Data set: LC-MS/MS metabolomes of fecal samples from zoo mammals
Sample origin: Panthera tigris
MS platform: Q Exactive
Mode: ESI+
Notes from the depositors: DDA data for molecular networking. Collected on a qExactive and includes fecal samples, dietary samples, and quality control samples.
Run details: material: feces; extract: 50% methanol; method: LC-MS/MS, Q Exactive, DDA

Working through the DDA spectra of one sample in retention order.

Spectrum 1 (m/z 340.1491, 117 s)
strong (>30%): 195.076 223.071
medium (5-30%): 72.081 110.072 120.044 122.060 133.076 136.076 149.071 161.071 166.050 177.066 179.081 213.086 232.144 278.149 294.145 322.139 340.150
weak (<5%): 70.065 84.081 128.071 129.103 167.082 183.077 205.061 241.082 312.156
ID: Likely formula C15H21N3O6 ([M+H]+, ion C15H22N3O6+). Likely class: Carboxylic acids and derivatives.
Peak formulas, by exact mass: 72.081: C4H10N+ | 110.072: C5H8N3+ | 120.044: C7H6NO+ | 122.060: C7H8NO+ | 133.076: C8H9N2+ | 136.076: C8H10NO+ | 149.071: C8H9N2O+ (loss of C7H13NO5) | 161.071: C9H9N2O+ (loss of C6H13NO5) | 166.050: C8H8NO3+ (loss of C7H14N2O3) | 177.066: C9H9N2O2+ (loss of C6H13NO4) | 179.081: C9H11N2O2+ (loss of C6H11NO4) | 195.076: C9H11N2O3+ (loss of C6H11NO3) | 213.086: C9H13N2O4+ (loss of C6H9NO2) | 223.071: C10H11N2O4+ (loss of C5H11NO2) | 232.144: C13H18N3O+ (loss of C2H4O5) | 278.149: C14H20N3O3+ (loss of CH2O3) | 294.145: C14H20N3O4+ (loss of CH2O2) | 322.139: C15H20N3O5+ (loss of H2O) | 340.150: precursor

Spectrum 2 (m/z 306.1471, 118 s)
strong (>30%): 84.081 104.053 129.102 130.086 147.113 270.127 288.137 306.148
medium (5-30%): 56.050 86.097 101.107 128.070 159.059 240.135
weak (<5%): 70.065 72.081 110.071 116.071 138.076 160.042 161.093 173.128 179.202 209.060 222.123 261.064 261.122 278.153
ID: Likely formula C12H23N3O4S ([M+H]+, ion C12H24N3O4S+). Likely class: Carboxylic acids and derivatives.
Peak formulas, by exact mass: 56.050: C3H6N+ | 84.081: C5H10N+ | 86.097: C5H12N+ | 101.107: C5H13N2+ | 104.053: C4H10NS+ | 128.070: C6H10NO2+ (loss of C6H14N2O2S) | 129.102: C6H13N2O+ (loss of C6H11NO3S) | 130.086: C6H12NO2+ (loss of C6H12N2O2S) | 147.113: C6H15N2O2+ (loss of C6H9NO2S) | 159.059: C6H11N2OS+ (loss of C6H13NO3) | 160.042: C6H10NO2S+ (loss of C6H14N2O2) | 240.135: C11H18N3O3+ (loss of CH6OS) | 270.127: C12H20N3O2S+ (loss of 2 H2O) | 288.137: C12H22N3O3S+ (loss of H2O) | 306.148: precursor
Candidates for C12H23N3O4S [M+H]+, with the chance of each: CSCCC(NC=O)C(=O)NC(CCCCN)C(=O)O (in silico) 0.20 | something else 0.80

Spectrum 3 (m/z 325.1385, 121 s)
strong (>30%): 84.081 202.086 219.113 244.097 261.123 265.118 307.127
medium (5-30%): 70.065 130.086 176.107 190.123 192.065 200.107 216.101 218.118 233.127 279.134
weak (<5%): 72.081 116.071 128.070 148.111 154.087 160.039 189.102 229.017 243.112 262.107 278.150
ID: Likely formula C15H20N2O6 ([M+H]+, ion C15H21N2O6+). Likely class: Carboxylic acids and derivatives.
Peak formulas, by exact mass: 70.065: C4H8N+ | 84.081: C5H10N+ | 116.071: C5H10NO2+ | 130.086: C6H12NO2+ (loss of C9H9NO4) | 176.107: C11H14NO+ (loss of C4H7NO5) | 189.102: C11H13N2O+ (loss of C4H8O5) | 190.123: C12H16NO+ (loss of C3H5NO5) | 192.065: C10H10NO3+ (loss of C5H11NO3) | 200.107: C13H14NO+ (loss of C2H7NO5) | 202.086: C12H12NO2+ (loss of C3H9NO4) | 216.101: C13H14NO2+ (loss of C2H7NO4) | 218.118: C13H16NO2+ (loss of C2H5NO4) | 219.113: C12H15N2O2+ (loss of C3H6O4) | 233.127: C13H17N2O2+ (loss of C2H4O4) | 244.097: C14H14NO3+ (loss of CH7NO3) | 261.123: C14H17N2O3+ (loss of CH2O2 + H2O) | 262.107: C14H16NO4+ (loss of CH5NO2) | 265.118: C13H17N2O4+ (loss of C2H4O2) | 279.134: C14H19N2O4+ (loss of CH2O2)
Candidates for C15H20N2O6 [M+H]+, with the chance of each: NC(CCCCNC1=CC(=O)C(=O)C=C1CCC(=O)O)C(=O)O 0.15 | something else 0.85

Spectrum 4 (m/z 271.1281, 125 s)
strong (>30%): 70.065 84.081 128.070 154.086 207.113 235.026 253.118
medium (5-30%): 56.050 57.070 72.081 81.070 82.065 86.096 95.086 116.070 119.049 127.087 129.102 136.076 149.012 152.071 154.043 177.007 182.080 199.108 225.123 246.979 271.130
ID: The ion is C12H19N2O5+. Likely class: Carboxylic acids and derivatives.
Peak formulas, by exact mass: 56.050: C3H6N+ | 57.070: C4H9+ | 70.065: C4H8N+ | 72.081: C4H10N+ (loss of C8H9NO5) | 81.070: C6H9+ (loss of C6H10N2O5) | 82.065: C5H8N+ (loss of C7H11NO5) | 84.081: C5H10N+ (loss of C7H9NO5) | 86.096: C5H12N+ (loss of C7H7NO5) | 95.086: C7H11+ (loss of C5H8N2O5) | 116.070: C5H10NO2+ (loss of C7H9NO3) | 119.049: C8H7O+ (loss of C4H12N2O4) | 127.087: C6H11N2O+ (loss of C6H8O4) | 128.070: C6H10NO2+ (loss of C6H9NO3) | 129.102: C6H13N2O+ (loss of C6H6O4) | 136.076: C8H10NO+ (loss of C4H9NO4) | 152.071: C8H10NO2+ (loss of C4H9NO3) | 154.086: C8H12NO2+ (loss of C4H7NO3) | 182.080: C9H12NO3+ (loss of C3H7NO2) | 199.108: C9H15N2O3+ (loss of C3H4O2) | 207.113: C11H15N2O2+ (loss of CH2O2 + H2O) | 225.123: C11H17N2O3+ (loss of CH2O2) | 253.118: C12H17N2O4+ (loss of H2O) | 271.130: precursor

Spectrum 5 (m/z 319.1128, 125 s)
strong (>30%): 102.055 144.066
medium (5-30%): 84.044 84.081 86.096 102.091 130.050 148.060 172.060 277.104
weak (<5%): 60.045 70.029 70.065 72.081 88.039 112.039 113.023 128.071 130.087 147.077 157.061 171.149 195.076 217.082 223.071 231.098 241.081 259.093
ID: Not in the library, but it fragments like spaglumic acid (CC(=O)NC(CC(=O)O)C(=O)NC(CCC(=O)O)C(=O)O) offset by +14.0157 = +CH2. Formula C12H18N2O8, [M+H]+. The formula is firmer than the structure.
Peak formulas, by exact mass: 70.029: C3H4NO+ | 84.044: C4H6NO+ | 88.039: C3H6NO2+ | 102.055: C4H8NO2+ | 130.050: C5H8NO3+ (loss of C7H11NO5) | 144.066: C6H10NO3+ (loss of C6H9NO5) | 148.060: C5H10NO4+ (loss of C7H9NO4) | 157.061: C6H9N2O3+ (loss of C6H10O5) | 172.060: C7H10NO4+ (loss of C5H9NO4) | 195.076: C9H11N2O3+ (loss of C3H8O5) | 223.071: C10H11N2O4+ (loss of C2H8O4) | 241.081: C10H13N2O5+ (loss of C2H6O3)

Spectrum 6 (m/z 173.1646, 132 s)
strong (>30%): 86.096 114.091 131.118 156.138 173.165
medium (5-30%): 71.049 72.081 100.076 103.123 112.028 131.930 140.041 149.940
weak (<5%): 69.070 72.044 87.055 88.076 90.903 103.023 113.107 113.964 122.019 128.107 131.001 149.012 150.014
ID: Likely formula C9H20N2O ([M+H]+, ion C9H21N2O+). Likely class: Carboximidic acids and derivatives.
Peak formulas, by exact mass: 71.049: C4H7O+ (loss of C5H14N2) | 72.081: C4H10N+ (loss of C5H11NO) | 86.096: C5H12N+ (loss of C4H9NO) | 100.076: C5H10NO+ (loss of C4H11N) | 103.123: C5H15N2+ (loss of C4H6O) | 114.091: C6H12NO+ (loss of C3H9N) | 131.118: C6H15N2O+ (loss of C3H6) | 156.138: C9H18NO+ (loss of NH3) | 173.165: precursor
Candidates for C9H20N2O [M+H]+, with the chance of each: N-(5-aminopentyl)butanamide, CCCC(=O)NCCCCCN (in silico) 0.10 | N-(5-aminopentyl)-2-methylpropanamide, CC(C)C(=O)NCCCCCN 0.09 | something else 0.81

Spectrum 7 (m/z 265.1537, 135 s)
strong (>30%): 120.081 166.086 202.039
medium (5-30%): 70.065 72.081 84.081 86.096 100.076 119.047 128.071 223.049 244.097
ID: Likely formula C14H20N2O3 ([M+H]+, ion C14H21N2O3+). Likely class: Carboxylic acids and derivatives.
Peak formulas, by exact mass: 70.065: C4H8N+ (loss of C10H13NO3) | 72.081: C4H10N+ (loss of C10H11NO3) | 84.081: C5H10N+ (loss of C9H11NO3) | 86.096: C5H12N+ (loss of C9H9NO3) | 100.076: C5H10NO+ (loss of C9H11NO2) | 120.081: C8H10N+ (loss of C6H11NO3) | 128.071: C6H10NO2+ (loss of C8H11NO) | 166.086: C9H12NO2+ (loss of C5H9NO)
Candidates for C14H20N2O3 [M+H]+, with the chance of each: 2-[(4-amino-2-methylbutanoyl)amino]-3-phenylpropanoic acid, CC(CCN)C(=O)NC(Cc1ccccc1)C(=O)O 0.06 | 2-(5-aminopentanoylamino)-3-phenylpropanoic acid, NCCCCC(=O)NC(Cc1ccccc1)C(=O)O 0.05 | something else 0.89

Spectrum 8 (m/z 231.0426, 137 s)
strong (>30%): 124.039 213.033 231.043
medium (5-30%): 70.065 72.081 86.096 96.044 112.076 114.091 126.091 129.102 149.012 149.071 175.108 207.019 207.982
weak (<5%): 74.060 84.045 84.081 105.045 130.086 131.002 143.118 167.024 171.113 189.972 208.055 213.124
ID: Likely formula C8H10N2O4S ([M+H]+, ion C8H11N2O4S+).
Peak formulas, by exact mass: 70.065: C4H8N+ (loss of C4H3NO4S) | 84.081: C5H10N+ (loss of C3HNO4S) | 96.044: C5H6NO+ (loss of C3H5NO3S) | 112.076: C6H10NO+ (loss of C2HNO3S) | 124.039: C6H6NO2+ (loss of C2H5NO2S) | 149.071: C8H9N2O+ (loss of H2O3S) | 213.033: C8H9N2O3S+ (loss of H2O) | 231.043: precursor
Candidates for C8H10N2O4S [M+H]+, with the chance of each: O=C(NCCS(=O)(=O)O)c1ccccn1 (in silico) 0.22 | something else 0.78

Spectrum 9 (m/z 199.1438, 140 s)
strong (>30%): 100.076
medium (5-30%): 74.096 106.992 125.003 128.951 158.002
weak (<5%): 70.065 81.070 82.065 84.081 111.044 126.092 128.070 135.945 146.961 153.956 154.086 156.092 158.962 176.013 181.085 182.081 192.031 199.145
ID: The ion is C10H19N2O2+.
Peak formulas, by exact mass: 74.096: C4H12N+ (loss of C6H7NO2) | 84.081: C5H10N+ (loss of C5H9NO2) | 100.076: C5H10NO+ (loss of C5H9NO) | 199.145: precursor

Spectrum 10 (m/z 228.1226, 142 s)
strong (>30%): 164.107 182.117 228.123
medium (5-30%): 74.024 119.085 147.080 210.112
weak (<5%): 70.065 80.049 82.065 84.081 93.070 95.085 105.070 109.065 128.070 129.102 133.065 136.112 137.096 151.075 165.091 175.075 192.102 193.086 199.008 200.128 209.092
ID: Likely formula C11H17NO4 ([M+H]+, ion C11H18NO4+). Likely class: Carboxylic acids and derivatives.
Peak formulas, by exact mass: 74.024: C2H4NO2+ (loss of C9H14O2) | 119.085: C9H11+ (loss of C2H7NO4) | 147.080: C10H11O+ (loss of CH7NO3) | 164.107: C10H14NO+ (loss of CH2O2 + H2O) | 165.091: C10H13O2+ (loss of CH5NO2) | 175.075: C11H11O2+ (loss of 2 H2O + NH3) | 182.117: C10H16NO2+ (loss of CH2O2) | 210.112: C11H16NO3+ (loss of H2O) | 228.123: precursor

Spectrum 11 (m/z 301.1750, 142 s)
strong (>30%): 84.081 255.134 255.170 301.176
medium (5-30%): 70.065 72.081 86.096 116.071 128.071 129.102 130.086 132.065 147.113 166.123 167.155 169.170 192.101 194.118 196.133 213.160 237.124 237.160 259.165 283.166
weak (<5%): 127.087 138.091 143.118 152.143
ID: Ion C14H25N2O5+; neutral C14H24N2O5, RDBE 4; structure open.
Peak formulas, by exact mass: 70.065: C4H8N+ | 72.081: C4H10N+ | 84.081: C5H10N+ | 86.096: C5H12N+ | 116.071: C5H10NO2+ (loss of C9H15NO3) | 127.087: C6H11N2O+ (loss of C8H14O4) | 128.071: C6H10NO2+ (loss of C8H15NO3) | 129.102: C6H13N2O+ (loss of C8H12O4) | 130.086: C6H12NO2+ (loss of C8H13NO3) | 132.065: C5H10NO3+ (loss of C9H15NO2) | 138.091: C8H12NO+ (loss of C6H13NO4) | 143.118: C7H15N2O+ (loss of C7H10O4) | 147.113: C6H15N2O2+ (loss of C8H10O3) | 152.143: C10H18N+ (loss of C4H7NO5) | 166.123: C10H16NO+ (loss of C4H9NO4) | 167.155: C10H19N2+ (loss of C4H6O5) | 169.170: C10H21N2+ (loss of C4H4O5) | 192.101: C11H14NO2+ (loss of C3H11NO3) | 194.118: C11H16NO2+ (loss of C3H9NO3) | 196.133: C11H18NO2+ (loss of C3H7NO3) | 213.160: C11H21N2O2+ (loss of C3H4O3) | 237.124: C12H17N2O3+ (loss of C2H8O2) | 237.160: C13H21N2O2+ (loss of CH2O2 + H2O) | 255.134: C12H19N2O4+ (loss of C2H6O) | 255.170: C13H23N2O3+ (loss of CH2O2) | 259.165: C12H23N2O4+ (loss of C2H2O) | 283.166: C14H23N2O4+ (loss of H2O) | 301.176: precursor

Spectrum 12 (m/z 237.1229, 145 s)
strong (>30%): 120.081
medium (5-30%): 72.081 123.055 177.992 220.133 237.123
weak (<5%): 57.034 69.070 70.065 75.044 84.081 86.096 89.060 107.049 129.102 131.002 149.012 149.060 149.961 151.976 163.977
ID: Likely formula C12H16N2O3 ([M+H]+, ion C12H17N2O3+).
Peak formulas, by exact mass: 72.081: C4H10N+ (loss of C8H7NO3) | 120.081: C8H10N+ (loss of C4H7NO3) | 123.055: C6H7N2O+ (loss of C6H10O2) | 237.123: precursor
